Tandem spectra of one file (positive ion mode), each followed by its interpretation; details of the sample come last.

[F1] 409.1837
	211.110 : 123 C15H15O+
	215.105 : 124 C14H15O2+
	229.121 : 137 C15H17O2+
	243.136 : 161 C16H19O2+
	253.120 : 133
	257.115 : 156 C16H17O3+
	267.136 : 144 C18H19O2+
	271.131 : 236 C17H19O3+
	285.146 : 175 C18H21O3+
	289.141 : 158 C17H21O4+
	299.126 : 220 C18H19O4+
	299.162 : 127 C19H23O3+
	303.121 : 136 C17H19O5+
	303.157 : 202 C18H23O4+
	313.141 : 235 C19H21O4+ loss of C2H8O4
	317.136 : 202 C18H21O5+ loss of C3H8O3
	331.152 : 355 C19H23O5+ loss of C2H6O3
	335.146 : 144 C18H23O6+ loss of C3H6O2
	341.136 : 123 C20H21O5+ loss of CH8O3
	345.167 : 215 C20H25O5+ loss of CH2O2 + H2O
	349.125 : 131 C18H21O7+ loss of C3H8O
	349.161 : 184 C19H25O6+ loss of C2H4O2
	359.146 : 276 C20H23O6+ loss of CH6O2
	363.177 : 218 C20H27O6+ loss of CH2O2
	373.162 : 246 C21H25O6+ loss of 2 H2O
	377.156 : 306 C20H25O7+ loss of CH4O
	391.172 : 411 C21H27O7+ loss of H2O
	409.181 : 999 C21H29O8+ precursor
Best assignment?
Ion C21H29O8+, likely [M+H]+ of C21H28O8; structure open. Elutes at 6.3 min.

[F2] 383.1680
	177.089 : 459 C11H13O2+
	189.089 : 415 C12H13O2+
	203.105 : 592 C13H15O2+
	213.089 : 406
	217.121 : 494 C14H17O2+
	227.104 : 540
	231.100 : 594 C14H15O3+
	231.136 : 447 C15H19O2+
	245.115 : 826 C15H17O3+
	249.110 : 403 C14H17O4+
	259.131 : 549 C16H19O3+
	263.126 : 381 C15H19O4+
	273.110 : 871 C16H17O4+
	277.142 : 537 C16H21O4+
	287.126 : 512 C17H19O4+ loss of C2H8O4
	287.162 : 396 C18H23O3+ loss of CH4O5
	291.120 : 710 C16H19O5+ loss of C3H8O3
	305.135 : 999 C17H21O5+ loss of C2H6O3
	315.121 : 355 C18H19O5+ loss of CH8O3
	319.115 : 437 C17H19O6+ loss of C2H8O2
	319.151 : 489 C18H23O5+ loss of CH2O2 + H2O
	323.144 : 521
	333.131 : 715 C18H21O6+ loss of CH6O2
	337.160 : 438
	347.146 : 420 C19H23O6+ loss of 2 H2O
	351.141 : 658 C18H23O7+ loss of CH4O
	365.154 : 652
	383.165 : 691 C19H27O8+ precursor
What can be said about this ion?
Ion C19H27O8+, likely [M+H]+ of C19H26O8; structure open. Elutes at 6.5 min.

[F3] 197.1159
	121.100 : 58 C9H13+ loss of C2H4O3
	123.043 : 39
	123.079 : 999 C8H11O+ loss of C3H6O2
	123.116 : 33
	133.100 : 235 C10H13+ loss of CH2O2 + H2O
	135.116 : 41 C10H15+ loss of CH2O3
	137.059 : 90 C8H9O2+ loss of C3H8O
	137.095 : 596 C9H13O+ loss of C2H4O2
	147.079 : 226 C10H11O+ loss of CH6O2
	148.026 : 32
	148.032 : 50
	148.039 : 59
	148.046 : 40
	151.074 : 54 C9H11O2+ loss of C2H6O
	151.111 : 223 C10H15O+ loss of CH2O2
	155.105 : 36
	161.095 : 75 C11H13O+ loss of 2 H2O
	165.053 : 81
	165.090 : 623 C10H13O2+ loss of CH4O
	169.100 : 57
	169.121 : 48 C10H17O2+ loss of CO
	179.105 : 308 C11H15O2+ loss of H2O
	179.142 : 36
	182.107 : 41
	197.116 : 326 C11H17O3+ precursor
What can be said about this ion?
Ion formula C11H17O3+; adduct and structure open. Elutes at 6.5 min.

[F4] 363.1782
	187.110 : 103 C13H15O+
	197.131 : 106 C15H17+
	211.110 : 96 C15H15O+
	215.105 : 116 C14H15O2+
	225.126 : 119 C16H17O+
	229.121 : 135 C15H17O2+
	239.141 : 104 C17H19O+
	243.100 : 125 C15H15O3+
	243.136 : 121 C16H19O2+
	257.115 : 140 C16H17O3+
	257.152 : 154 C17H21O2+
	267.136 : 115 C18H19O2+ loss of C2H8O4
	271.094 : 101
	271.131 : 128 C17H19O3+ loss of C3H8O3
	271.167 : 116 C18H23O2+ loss of C2H4O4
	285.110 : 140 C17H17O4+ loss of C3H10O2
	285.146 : 261 C18H21O3+ loss of C2H6O3
	299.162 : 207 C19H23O3+ loss of CH2O2 + H2O
	303.120 : 126 C17H19O5+ loss of C3H8O
	303.156 : 205 C18H23O4+ loss of C2H4O2
	313.141 : 119 C19H21O4+ loss of CH6O2
	317.172 : 204 C19H25O4+ loss of CH2O2
	327.157 : 216 C20H23O4+ loss of 2 H2O
	331.114 : 124
	331.150 : 119
	345.131 : 128
	345.167 : 438 C20H25O5+ loss of H2O
	363.176 : 999 C20H27O6+ precursor
Which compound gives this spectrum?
Ion formula C20H27O6+; adduct and structure open. Elutes at 6.3 min.

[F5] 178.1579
	120.080 : 26 C8H10N+ loss of C4H10
	133.100 : 173 C10H13+ loss of C2H7N
	134.095 : 19 C9H12N+ loss of C3H8
	136.075 : 8
	136.111 : 18 C9H14N+ loss of C3H6
	137.078 : 16
	148.111 : 8 C10H14N+ loss of C2H6
	149.119 : 6
	160.111 : 5
	162.126 : 152 C11H16N+ loss of CH4
	176.142 : 93
	178.158 : 999 C12H20N+ precursor
Best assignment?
Ion C12H20N+, likely [M+H]+ of C12H19N; structure open. Class: Benzene and substituted derivatives. Elutes at 6.4 min.
Ranked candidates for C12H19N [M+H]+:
- 2,6-Diisopropylaniline, CC(C)c1cccc(C(C)C)c1N (0.31)
- other (0.69)

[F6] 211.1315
	121.100 : 31
	123.079 : 135 C8H11O+ loss of C4H8O2
	123.116 : 99 C9H15+ loss of C3H4O3
	128.950 : 40
	133.064 : 37
	133.100 : 764 C10H13+ loss of C2H6O3
	135.079 : 55 C9H11O+ loss of C3H8O2
	137.059 : 41 C8H9O2+ loss of C4H10O
	137.095 : 181 C9H13O+ loss of C3H6O2
	143.085 : 46 C11H11+ loss of CH8O3
	147.116 : 121 C11H15+ loss of CH2O2 + H2O
	151.074 : 118 C9H11O2+ loss of C3H8O
	151.111 : 953 C10H15O+ loss of C2H4O2
	161.095 : 220 C11H13O+ loss of CH6O2
	165.126 : 157 C11H17O+ loss of CH2O2
	169.976 : 32
	175.110 : 32
	179.070 : 42
	179.105 : 999 C11H15O2+ loss of CH4O
	183.136 : 533 C11H19O2+ loss of CO
	193.121 : 100 C12H17O2+ loss of H2O
	193.140 : 47
	211.131 : 367 C12H19O3+ precursor
Which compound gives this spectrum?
Ion formula C12H19O3+; adduct and structure open. Elutes at 6.5 min.

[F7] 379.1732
	157.100 : 74 C12H13+
	171.116 : 72 C13H15+
	213.089 : 68 C14H13O2+
	213.126 : 79 C15H17O+
	227.105 : 94 C15H15O2+
	241.120 : 100 C16H17O2+
	245.115 : 68 C15H17O3+
	255.099 : 67
	255.136 : 126 C17H19O2+
	259.131 : 90 C16H19O3+
	269.115 : 81 C17H17O3+
	269.151 : 65 C18H21O2+
	273.110 : 75 C16H17O4+
	273.146 : 113 C17H21O3+
	283.131 : 127 C18H19O3+ loss of C2H8O4
	287.125 : 109 C17H19O4+ loss of C3H8O3
	287.162 : 69 C18H23O3+ loss of C2H4O4
	301.141 : 190 C18H21O4+ loss of C2H6O3
	315.157 : 148 C19H23O4+ loss of CH2O2 + H2O
	319.116 : 62 C17H19O6+ loss of C3H8O
	319.151 : 144 C18H23O5+ loss of C2H4O2
	329.135 : 124 C19H21O5+ loss of CH6O2
	333.167 : 137 C19H25O5+ loss of CH2O2
	343.151 : 105 C20H23O5+ loss of 2 H2O
	347.145 : 146
	361.162 : 250 C20H25O6+ loss of H2O
	361.198 : 79
	379.171 : 999 C20H27O7+ precursor
Identity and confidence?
Ion formula C20H27O7+; adduct and structure open. Elutes at 6.3 min.

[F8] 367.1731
	173.095 : 221 C12H13O+
	201.090 : 241 C13H13O2+
	215.105 : 327 C14H15O2+
	219.100 : 220 C13H15O3+
	229.084 : 234
	229.120 : 392 C15H17O2+
	233.115 : 244 C14H17O3+
	243.136 : 372 C16H19O2+
	247.095 : 235 C14H15O4+
	247.131 : 291 C15H19O3+
	257.115 : 295 C16H17O3+
	257.151 : 241 C17H21O2+
	261.110 : 307 C15H17O4+
	261.146 : 294 C16H21O3+
	271.131 : 465 C17H19O3+ loss of C2H8O4
	275.125 : 321 C16H19O4+ loss of C3H8O3
	285.146 : 225 C18H21O3+ loss of CH6O4
	289.104 : 239 C16H17O5+ loss of C3H10O2
	289.141 : 532 C17H21O4+ loss of C2H6O3
	303.157 : 355 C18H23O4+ loss of CH2O2 + H2O
	307.151 : 352 C17H23O5+ loss of C2H4O2
	317.136 : 387 C18H21O5+ loss of CH6O2
	321.166 : 305
	331.151 : 312 C19H23O5+ loss of 2 H2O
	335.110 : 243
	335.146 : 399 C18H23O6+ loss of CH4O
	349.161 : 577 C19H25O6+ loss of H2O
	367.171 : 999 C19H27O7+ precursor
Which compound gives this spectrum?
Ion formula C19H27O7+; adduct and structure open. Elutes at 6.2 min.

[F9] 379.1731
	199.110 : 93 C14H15O+
	203.105 : 93 C13H15O2+
	213.125 : 107 C15H17O+
	217.121 : 98 C14H17O2+
	227.105 : 115 C15H15O2+
	231.136 : 94 C15H19O2+
	241.120 : 156 C16H17O2+
	245.116 : 104 C15H17O3+
	255.136 : 134 C17H19O2+
	259.131 : 129 C16H19O3+
	269.115 : 103 C17H17O3+
	269.151 : 119 C18H21O2+
	273.110 : 106 C16H17O4+
	273.146 : 202 C17H21O3+
	283.131 : 151 C18H19O3+ loss of C2H8O4
	287.125 : 162 C17H19O4+ loss of C3H8O3
	287.162 : 121 C18H23O3+ loss of C2H4O4
	301.141 : 256 C18H21O4+ loss of C2H6O3
	305.136 : 130 C17H21O5+ loss of C3H6O2
	315.156 : 195 C19H23O4+ loss of CH2O2 + H2O
	319.151 : 221 C18H23O5+ loss of C2H4O2
	329.136 : 180 C19H21O5+ loss of CH6O2
	333.167 : 198 C19H25O5+ loss of CH2O2
	343.151 : 146 C20H23O5+ loss of 2 H2O
	347.145 : 176 C19H23O6+ loss of CH4O
	361.161 : 327 C20H25O6+ loss of H2O
	361.198 : 150
	379.171 : 999 C20H27O7+ precursor
What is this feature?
Ion C20H27O7+, likely [M+H]+ of C20H26O7; structure open. Elutes at 6.4 min.

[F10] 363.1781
	187.110 : 112 C13H15O+
	197.131 : 120 C15H17+
	211.110 : 110 C15H15O+
	215.105 : 110 C14H15O2+
	225.125 : 99 C16H17O+
	229.121 : 128 C15H17O2+
	239.141 : 151 C17H19O+
	243.099 : 121 C15H15O3+
	243.136 : 182 C16H19O2+
	257.115 : 127 C16H17O3+
	257.152 : 200 C17H21O2+
	267.136 : 140 C18H19O2+ loss of C2H8O4
	271.131 : 162 C17H19O3+ loss of C3H8O3
	271.167 : 123 C18H23O2+ loss of C2H4O4
	281.152 : 104 C19H21O2+ loss of CH6O4
	285.110 : 135 C17H17O4+ loss of C3H10O2
	285.146 : 329 C18H21O3+ loss of C2H6O3
	299.162 : 252 C19H23O3+ loss of CH2O2 + H2O
	303.120 : 156 C17H19O5+ loss of C3H8O
	303.156 : 225 C18H23O4+ loss of C2H4O2
	313.141 : 130 C19H21O4+ loss of CH6O2
	317.172 : 269 C19H25O4+ loss of CH2O2
	327.156 : 232 C20H23O4+ loss of 2 H2O
	331.114 : 122
	331.151 : 243 C19H23O5+ loss of CH4O
	345.129 : 135
	345.167 : 397 C20H25O5+ loss of H2O
	363.176 : 999 C20H27O6+ precursor
Which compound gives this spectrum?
Ion formula C20H27O6+; adduct and structure open. Elutes at 6.4 min.

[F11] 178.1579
	120.080 : 27 C8H10N+ loss of C4H10
	133.100 : 162 C10H13+ loss of C2H7N
	134.095 : 14 C9H12N+ loss of C3H8
	136.075 : 6
	136.111 : 19 C9H14N+ loss of C3H6
	137.078 : 19
	148.111 : 8 C10H14N+ loss of C2H6
	149.119 : 7
	160.111 : 7
	162.126 : 150 C11H16N+ loss of CH4
	176.142 : 86
	178.158 : 999 C12H20N+ precursor
Annotation?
Ion C12H20N+, likely [M+H]+ of C12H19N; structure open. Elutes at 6.5 min.
Ranked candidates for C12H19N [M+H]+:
- 2,6-Diisopropylaniline, CC(C)c1cccc(C(C)C)c1N (0.31)
- other (0.69)

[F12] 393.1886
	241.120 : 101 C16H17O2+
	255.100 : 100
	255.136 : 116 C17H19O2+
	269.116 : 98
	269.151 : 120 C18H21O2+
	273.110 : 98 C16H17O4+
	273.147 : 102 C17H21O3+
	283.131 : 118 C18H19O3+
	287.126 : 112 C17H19O4+
	287.162 : 100 C18H23O3+
	297.146 : 138 C19H21O3+ loss of C2H8O4
	301.141 : 155 C18H21O4+ loss of C3H8O3
	311.163 : 90 C20H23O3+ loss of CH6O4
	315.121 : 147 C18H19O5+ loss of C3H10O2
	315.156 : 247 C19H23O4+ loss of C2H6O3
	329.136 : 111 C19H21O5+ loss of C2H8O2
	329.172 : 172 C20H25O4+ loss of CH2O2 + H2O
	333.130 : 133 C18H21O6+ loss of C3H8O
	333.167 : 153 C19H25O5+ loss of C2H4O2
	343.151 : 167 C20H23O5+ loss of CH6O2
	347.147 : 121 C19H23O6+ loss of C2H6O
	347.183 : 131 C20H27O5+ loss of CH2O2
	357.167 : 170 C21H25O5+ loss of 2 H2O
	361.124 : 128
	361.161 : 163 C20H25O6+ loss of CH4O
	375.141 : 138
	375.177 : 278 C21H27O6+ loss of H2O
	393.186 : 999 C21H29O7+ precursor
Best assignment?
Ion C21H29O7+, likely [M+H]+ of C21H28O7; structure open. Elutes at 6.3 min.

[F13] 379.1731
	157.100 : 51 C12H13+
	213.126 : 64 C15H17O+
	215.105 : 50 C14H15O2+
	217.120 : 54 C14H17O2+
	227.105 : 76 C15H15O2+
	227.141 : 52 C16H19O+
	231.136 : 64 C15H19O2+
	241.120 : 116 C16H17O2+
	245.115 : 56 C15H17O3+
	255.136 : 98 C17H19O2+
	259.131 : 82 C16H19O3+
	269.116 : 54 C17H17O3+
	269.151 : 65 C18H21O2+
	273.110 : 55 C16H17O4+
	273.147 : 97 C17H21O3+
	283.131 : 82 C18H19O3+ loss of C2H8O4
	287.125 : 71 C17H19O4+ loss of C3H8O3
	301.141 : 130 C18H21O4+ loss of C2H6O3
	305.136 : 55 C17H21O5+ loss of C3H6O2
	315.157 : 94 C19H23O4+ loss of CH2O2 + H2O
	319.151 : 120 C18H23O5+ loss of C2H4O2
	329.136 : 96 C19H21O5+ loss of CH6O2
	333.166 : 137 C19H25O5+ loss of CH2O2
	343.151 : 73 C20H23O5+ loss of 2 H2O
	347.145 : 119 C19H23O6+ loss of CH4O
	361.161 : 210 C20H25O6+ loss of H2O
	361.198 : 80
	379.171 : 999 C20H27O7+ precursor
Best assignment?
Ion C20H27O7+, likely [M+H]+ of C20H26O7; structure open. Elutes at 6.5 min.

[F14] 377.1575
	137.059 : 257 C8H9O2+
	155.069 : 181 C8H11O3+
	203.069 : 308 C12H11O3+
	205.084 : 221 C12H13O3+
	215.105 : 84 C14H15O2+
	239.105 : 80 C16H15O2+
	243.100 : 98 C15H15O3+
	253.121 : 80 C17H17O2+
	257.115 : 103 C16H17O3+
	267.084 : 208 C13H15O6+
	271.131 : 103 C17H19O3+
	285.147 : 83 C18H21O3+ loss of C2H4O4
	287.126 : 87 C17H19O4+ loss of C3H6O3
	299.125 : 126 C18H19O4+ loss of C2H6O3
	299.162 : 87 C19H23O3+ loss of CH2O4
	313.141 : 160 C19H21O4+ loss of CH2O2 + H2O
	313.176 : 85
	317.136 : 110 C18H21O5+ loss of C2H4O2
	329.136 : 226 C19H21O5+ loss of CH4O2
	331.152 : 440 C19H23O5+ loss of CH2O2
	333.131 : 107 C18H21O6+ loss of C2H4O
	341.136 : 226 C20H21O5+ loss of 2 H2O
	341.171 : 85
	345.129 : 99 C19H21O6+ loss of CH4O
	347.146 : 214 C19H23O6+ loss of CH2O
	359.146 : 974 C20H23O6+ loss of H2O
	359.182 : 133
	377.155 : 999 C20H25O7+ precursor
Annotation?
Ion formula C20H25O7+; adduct and structure open. Elutes at 6.2 min.

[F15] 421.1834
	241.120 : 55 C16H17O2+
	255.136 : 68 C17H19O2+
	269.151 : 52 C18H21O2+
	279.136 : 52 C19H19O2+
	283.131 : 86 C18H19O3+
	297.147 : 101 C19H21O3+
	301.141 : 67 C18H21O4+
	311.126 : 63 C19H19O4+
	311.161 : 50 C20H23O3+
	315.157 : 97 C19H23O4+
	325.141 : 96 C20H21O4+ loss of C2H8O4
	325.177 : 51 C21H25O3+ loss of CH4O5
	329.136 : 92 C19H21O5+ loss of C3H8O3
	329.171 : 71
	343.151 : 169 C20H23O5+ loss of C2H6O3
	343.187 : 60 C21H27O4+ loss of CH2O4
	357.167 : 130 C21H25O5+ loss of CH2O2 + H2O
	357.203 : 64
	361.160 : 110
	371.146 : 100 C21H23O6+ loss of CH6O2
	371.182 : 50
	375.177 : 118 C21H27O6+ loss of CH2O2
	385.162 : 94 C22H25O6+ loss of 2 H2O
	385.196 : 64
	389.156 : 125 C21H25O7+ loss of CH4O
	403.172 : 185 C22H27O7+ loss of H2O
	403.208 : 91
	421.181 : 999 C22H29O8+ precursor
What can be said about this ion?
Ion C22H29O8+, likely [M+H]+ of C22H28O8; structure open. Elutes at 6.4 min.

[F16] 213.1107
	125.095 : 691 C8H13O+ loss of C3H4O3
	135.079 : 202 C9H11O+ loss of C2H6O3
	137.095 : 82 C9H13O+ loss of C2H4O3
	153.090 : 999 C9H13O2+ loss of C2H4O2
	163.074 : 105 C10H11O2+ loss of CH6O2
	171.100 : 35
	181.084 : 333 C10H13O3+ loss of CH4O
	199.095 : 111 C10H15O4+ loss of CH2
Annotation?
Ion formula C11H17O4+; adduct and structure open. Possibly formed in the source. Elutes at 6.2 min.

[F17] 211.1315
	121.100 : 57 C9H13+ loss of C3H6O3
	123.080 : 82 C8H11O+ loss of C4H8O2
	123.116 : 100 C9H15+ loss of C3H4O3
	125.059 : 69 C7H9O2+ loss of C5H10O
	125.095 : 51 C8H13O+ loss of C4H6O2
	129.054 : 38 C6H9O3+ loss of C6H10
	131.085 : 34 C10H11+ loss of C2H8O3
	133.064 : 106 C9H9O+ loss of C3H10O2
	133.100 : 832 C10H13+ loss of C2H6O3
	135.079 : 68 C9H11O+ loss of C3H8O2
	137.059 : 108 C8H9O2+ loss of C4H10O
	137.095 : 95 C9H13O+ loss of C3H6O2
	143.084 : 46 C11H11+ loss of CH8O3
	147.116 : 423 C11H15+ loss of CH2O2 + H2O
	151.074 : 78 C9H11O2+ loss of C3H8O
	151.111 : 579 C10H15O+ loss of C2H4O2
	153.090 : 34 C9H13O2+ loss of C3H6O
	157.100 : 30
	161.095 : 177 C11H13O+ loss of CH6O2
	165.126 : 412 C11H17O+ loss of CH2O2
	175.110 : 99 C12H15O+ loss of 2 H2O
	179.069 : 45
	179.105 : 410 C11H15O2+ loss of CH4O
	183.136 : 713 C11H19O2+ loss of CO
	193.121 : 132 C12H17O2+ loss of H2O
	211.131 : 999 C12H19O3+ precursor
Identity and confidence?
Ion formula C12H19O3+; adduct and structure open. Elutes at 6.4 min.

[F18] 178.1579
	120.080 : 26 C8H10N+ loss of C4H10
	133.100 : 165 C10H13+ loss of C2H7N
	134.095 : 17 C9H12N+ loss of C3H8
	136.075 : 6
	136.111 : 17 C9H14N+ loss of C3H6
	137.078 : 19
	148.111 : 8 C10H14N+ loss of C2H6
	149.119 : 7
	160.111 : 6
	162.126 : 148 C11H16N+ loss of CH4
	176.142 : 85
	178.158 : 999 C12H20N+ precursor
What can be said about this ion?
Ion C12H20N+, likely [M+H]+ of C12H19N; structure open. Elutes at 6.3 min.
Ranked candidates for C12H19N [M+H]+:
- 2,6-Diisopropylaniline, CC(C)c1cccc(C(C)C)c1N (0.31)
- other (0.69)

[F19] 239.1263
	123.043 : 71 C7H7O2+
	123.080 : 49 C8H11O+
	133.100 : 90 C10H13+
	135.116 : 31
	137.095 : 56 C9H13O+
	147.116 : 41 C11H15+ loss of C2H4O4
	151.074 : 37
	151.110 : 33
	161.095 : 89 C11H13O+ loss of C2H6O3
	161.131 : 36
	163.074 : 999 C10H11O2+ loss of C3H8O2
	165.090 : 56 C10H13O2+ loss of C3H6O2
	175.110 : 32
	179.069 : 44 C10H11O3+ loss of C3H8O
	179.105 : 203 C11H15O2+ loss of C2H4O2
	193.121 : 57 C12H17O2+ loss of CH2O2
	207.100 : 92 C12H15O3+ loss of CH4O
	221.116 : 53 C13H17O3+ loss of H2O
	221.152 : 40
	239.126 : 131 C13H19O4+ precursor
Which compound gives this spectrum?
Ion C13H19O4+, likely [M+H]+ of C13H18O4; structure open. Elutes at 6.4 min.

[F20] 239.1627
	121.100 : 207 C9H13+
	123.079 : 223 C8H11O+
	133.100 : 510 C10H13+
	135.079 : 188 C9H11O+
	135.116 : 194 C10H15+
	137.059 : 197 C8H9O2+
	137.095 : 271 C9H13O+
	147.079 : 167
	147.116 : 194 C11H15+ loss of C3H8O3
	151.074 : 167 C9H11O2+ loss of C5H12O
	151.110 : 208 C10H15O+ loss of C4H8O2
	159.116 : 135 C12H15+ loss of C2H8O3
	161.095 : 507 C11H13O+ loss of C3H10O2
	161.131 : 162 C12H17+ loss of C2H6O3
	163.074 : 835
	163.110 : 240 C11H15O+ loss of C3H8O2
	165.089 : 340 C10H13O2+ loss of C4H10O
	175.110 : 173 C12H15O+ loss of C2H8O2
	175.147 : 158 C13H19+ loss of CH2O2 + H2O
	179.069 : 204
	179.105 : 729 C11H15O2+ loss of C3H8O
	189.089 : 151
	193.121 : 362 C12H17O2+ loss of C2H6O
	203.141 : 182 C14H19O+ loss of 2 H2O
	207.100 : 431
	221.115 : 389
	221.152 : 999 C14H21O2+ loss of H2O
	239.162 : 761 C14H23O3+ precursor
What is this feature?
Ion formula C14H23O3+; adduct and structure open. Elutes at 6.5 min.

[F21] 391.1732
	149.022 : 999 C8H5O3+
	167.033 : 102 C8H7O4+
	229.120 : 63 C15H17O2+
	239.104 : 66 C16H15O2+
	243.136 : 67 C16H19O2+
	253.120 : 98 C17H17O2+
	267.136 : 91 C18H19O2+
	271.131 : 95 C17H19O3+
	273.182 : 66 C18H25O2+
	281.115 : 68 C18H17O3+
	281.151 : 68 C19H21O2+
	285.146 : 106 C18H21O3+
	295.131 : 89 C19H19O3+ loss of C2H8O4
	299.126 : 86 C18H19O4+ loss of C3H8O3
	299.162 : 69 C19H23O3+ loss of C2H4O4
	313.141 : 184 C19H21O4+ loss of C2H6O3
	317.135 : 73
	327.157 : 126 C20H23O4+ loss of CH2O2 + H2O
	327.192 : 68
	331.150 : 141
	341.136 : 100 C20H21O5+ loss of CH6O2
	345.167 : 127 C20H25O5+ loss of CH2O2
	355.151 : 89 C21H23O5+ loss of 2 H2O
	355.188 : 85
	359.146 : 130 C20H23O6+ loss of CH4O
	373.161 : 233 C21H25O6+ loss of H2O
	373.198 : 139
	391.171 : 947 C21H27O7+ precursor
Identity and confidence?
Ion formula C21H27O7+; adduct and structure open. Elutes at 6.3 min.

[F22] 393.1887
	227.105 : 89 C15H15O2+
	229.120 : 86 C15H17O2+
	241.120 : 94 C16H17O2+
	255.100 : 91
	255.136 : 122 C17H19O2+
	269.116 : 90
	269.152 : 120 C18H21O2+
	273.146 : 89 C17H21O3+
	283.131 : 95 C18H19O3+
	287.126 : 94 C17H19O4+
	287.161 : 105 C18H23O3+
	297.146 : 155 C19H21O3+ loss of C2H8O4
	301.141 : 125 C18H21O4+ loss of C3H8O3
	315.121 : 104
	315.157 : 225 C19H23O4+ loss of C2H6O3
	325.141 : 93 C20H21O4+ loss of CH8O3
	329.172 : 145 C20H25O4+ loss of CH2O2 + H2O
	333.131 : 113 C18H21O6+ loss of C3H8O
	333.167 : 149 C19H25O5+ loss of C2H4O2
	343.152 : 155 C20H23O5+ loss of CH6O2
	347.146 : 82 C19H23O6+ loss of C2H6O
	347.182 : 136 C20H27O5+ loss of CH2O2
	357.167 : 152 C21H25O5+ loss of 2 H2O
	361.123 : 115
	361.161 : 163 C20H25O6+ loss of CH4O
	375.139 : 129
	375.177 : 295 C21H27O6+ loss of H2O
	393.186 : 999 C21H29O7+ precursor
Which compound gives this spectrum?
Ion C21H29O7+, likely [M+H]+ of C21H28O7; structure open. Elutes at 6.5 min.

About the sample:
Listed for the study as a whole: Synechococcus, environmental samples
Instrument: Orbitrap Fusion
Preparation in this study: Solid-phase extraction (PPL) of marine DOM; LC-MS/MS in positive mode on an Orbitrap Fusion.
Method: positive mode MS2, Orbitrap Fusion
Material: marine DOM (PPL extract)
Data set: DOM Interlab-LCMS 2021 - lab20
MassIVE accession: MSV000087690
